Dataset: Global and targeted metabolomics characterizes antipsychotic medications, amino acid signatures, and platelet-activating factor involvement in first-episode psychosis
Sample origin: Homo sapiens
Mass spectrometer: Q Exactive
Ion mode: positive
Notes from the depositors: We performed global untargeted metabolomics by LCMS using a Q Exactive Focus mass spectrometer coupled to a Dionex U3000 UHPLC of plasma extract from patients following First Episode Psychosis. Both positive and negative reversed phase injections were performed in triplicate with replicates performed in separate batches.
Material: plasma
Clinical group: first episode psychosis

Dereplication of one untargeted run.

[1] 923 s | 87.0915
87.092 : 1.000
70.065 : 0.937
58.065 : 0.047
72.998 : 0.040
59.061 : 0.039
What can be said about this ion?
Ion C4H11N2+, likely [M+H]+ of C4H10N2; structure open.
Fragment ions: 58.065: C3H8N+ (loss of CH3N); 59.061: C2H7N2+ (loss of C2H4); 70.065: C4H8N+ (loss of NH3); 87.092: C4H11N2+ precursor

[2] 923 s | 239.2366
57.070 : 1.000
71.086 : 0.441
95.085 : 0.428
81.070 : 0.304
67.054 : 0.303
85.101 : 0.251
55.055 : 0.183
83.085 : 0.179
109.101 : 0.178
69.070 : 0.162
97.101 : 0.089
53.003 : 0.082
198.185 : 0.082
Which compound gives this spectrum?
Composition C16H31O+; not identified further.
Fragment ions: 55.055: C4H7+; 57.070: C4H9+; 67.054: C5H7+; 69.070: C5H9+; 71.086: C5H11+; 81.070: C6H9+; 83.085: C6H11+; 85.101: C6H13+; 95.085: C7H11+; 97.101: C7H13+; 109.101: C8H13+

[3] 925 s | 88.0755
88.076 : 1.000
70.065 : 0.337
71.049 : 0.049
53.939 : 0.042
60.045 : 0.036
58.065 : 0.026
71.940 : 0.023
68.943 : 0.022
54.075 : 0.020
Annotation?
Composition C4H10NO+; not identified further.
Candidates for C4H9NO [M+H]+, with the chance of each: 3-methylazetidin-2-ol, CC1CNC1O, p=0.09; 3-aminobut-3-en-2-ol, C=C(N)C(C)O, p=0.08; 2-(1-Aziridinyl)ethanol, OCCN1CC1, p=0.06; 2-aminobut-3-en-2-ol, C=CC(C)(N)O, p=0.04; other, p=0.73
Fragment ions: 58.065: C3H8N+ (loss of CH2O); 60.045: C2H6NO+ (loss of C2H4); 70.065: C4H8N+ (loss of H2O); 71.049: C4H7O+ (loss of NH3); 88.076: C4H10NO+ precursor

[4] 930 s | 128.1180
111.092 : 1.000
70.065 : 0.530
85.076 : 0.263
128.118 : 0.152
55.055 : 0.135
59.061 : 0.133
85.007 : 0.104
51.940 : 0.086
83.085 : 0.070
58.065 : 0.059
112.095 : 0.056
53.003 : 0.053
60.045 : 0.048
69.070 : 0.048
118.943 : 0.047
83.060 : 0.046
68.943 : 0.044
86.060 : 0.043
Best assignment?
Composition C6H14N3+; not identified further.
Candidates for C6H13N3 [M+H]+, with the chance of each: 2-(2-methyl-4,5-dihydroimidazol-1-yl)ethanamine, CC1=NCCN1CCN, p=0.10; other, p=0.90
Fragment ions: 55.055: C4H7+ (loss of C2H7N3); 58.065: C3H8N+ (loss of C3H6N2); 59.061: C2H7N2+ (loss of C4H7N); 69.070: C5H9+ (loss of CH5N3); 70.065: C4H8N+ (loss of C2H6N2); 83.060: C4H7N2+ (loss of C2H7N); 85.076: C4H9N2+ (loss of C2H5N); 111.092: C6H11N2+ (loss of NH3); 128.118: C6H14N3+ precursor
